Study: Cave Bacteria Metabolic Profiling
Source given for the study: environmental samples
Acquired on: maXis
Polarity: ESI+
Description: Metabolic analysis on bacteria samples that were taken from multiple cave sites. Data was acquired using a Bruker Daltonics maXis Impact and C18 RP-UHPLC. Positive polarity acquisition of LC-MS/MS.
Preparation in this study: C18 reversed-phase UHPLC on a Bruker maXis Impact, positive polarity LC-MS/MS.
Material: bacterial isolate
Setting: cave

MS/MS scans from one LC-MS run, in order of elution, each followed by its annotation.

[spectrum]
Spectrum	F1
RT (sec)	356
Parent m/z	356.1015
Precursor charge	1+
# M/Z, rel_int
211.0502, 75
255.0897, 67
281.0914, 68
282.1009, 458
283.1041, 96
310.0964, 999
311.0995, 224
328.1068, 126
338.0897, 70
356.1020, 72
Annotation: Ion C21H14N3O3+, likely [M+H]+ of C21H13N3O3; structure open. Estimated probability 0.99.
Candidates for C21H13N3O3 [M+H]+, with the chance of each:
  0.43 Pityriacitrin B, O=C(O)c1cc2c([nH]c3ccccc32)c(C(=O)c2c[nH]c3ccccc23)n1
  0.10 O=C(O)c1cc2c([nH]c3ccccc32)c(=O)c(-c2c[nH]c3ccccc23)n1
  0.47 none of these
Peak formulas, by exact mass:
  356.1020 C21H14N3O3+ precursor
  338.0897 C21H12N3O2+
  328.1068 C20H14N3O2+
  310.0964 C20H12N3O+
  282.1009 C19H12N3+
  211.0502 C12H7N2O2+

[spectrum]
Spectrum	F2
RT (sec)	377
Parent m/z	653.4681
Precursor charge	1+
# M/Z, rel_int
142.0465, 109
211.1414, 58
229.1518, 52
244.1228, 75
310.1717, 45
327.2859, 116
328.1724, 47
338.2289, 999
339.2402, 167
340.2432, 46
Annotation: Ion C34H66N2NaO8+, likely [2M+Na]+ of C17H33NO4; structure open. This ion alone may not settle the call. Estimated probability 0.92.
Peak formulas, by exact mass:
  327.2859 C20H39O3+
  229.1518 C9H22N2NaO3+
  211.1414 C9H20N2NaO2+
  142.0465 C4H9NNaO3+

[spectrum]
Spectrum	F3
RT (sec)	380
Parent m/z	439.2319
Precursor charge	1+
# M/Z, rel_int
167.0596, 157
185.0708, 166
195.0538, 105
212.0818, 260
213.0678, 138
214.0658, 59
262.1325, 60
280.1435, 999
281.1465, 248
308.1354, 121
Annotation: Ion C24H31N4O4+, likely [M+H]+ of C24H30N4O4; structure open. Class: Carboxylic acids and derivatives. Estimated probability 0.96.
Peak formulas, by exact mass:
  280.1435 C17H18N3O+
  262.1325 C17H16N3+
  212.0818 C12H10N3O+
  195.0538 C12H7N2O+
  185.0708 C11H9N2O+
  167.0596 C11H7N2+

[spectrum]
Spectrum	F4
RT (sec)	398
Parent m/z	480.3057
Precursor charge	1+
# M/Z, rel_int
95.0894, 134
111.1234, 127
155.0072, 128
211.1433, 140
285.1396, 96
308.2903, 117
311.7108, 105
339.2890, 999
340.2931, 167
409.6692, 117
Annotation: lysophosphatidylethanolamine; LPE 18:1; C23H46NO7P; [M+H]+.
Peak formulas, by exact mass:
  339.2890 C21H39O3+

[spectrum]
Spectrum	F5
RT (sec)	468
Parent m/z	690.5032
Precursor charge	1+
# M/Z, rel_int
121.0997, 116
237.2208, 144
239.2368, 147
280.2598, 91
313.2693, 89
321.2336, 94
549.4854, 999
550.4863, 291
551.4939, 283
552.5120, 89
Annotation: PE 32:1, C37H72NO8P, [M+H]+; phosphatidylethanolamine by its class-specific fragments.
Peak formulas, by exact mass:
  549.4854 C35H65O4+
  239.2368 C16H31O+
  237.2208 C16H29O+
  121.0997 C9H13+

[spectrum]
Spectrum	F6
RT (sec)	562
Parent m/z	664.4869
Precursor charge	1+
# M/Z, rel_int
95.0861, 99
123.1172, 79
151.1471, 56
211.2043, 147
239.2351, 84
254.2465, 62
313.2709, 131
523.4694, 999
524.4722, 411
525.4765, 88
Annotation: Ion formula C35H71NO8P+; adduct and structure open. Class: Glycerophospholipids. Estimated probability 1.00.
Peak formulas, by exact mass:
  523.4694 C33H63O4+
  313.2709 C19H37O3+
  254.2465 C16H32NO+
  239.2351 C16H31O+
  211.2043 C14H27O+
  151.1471 C11H19+
  123.1172 C9H15+
  95.0861 C7H11+
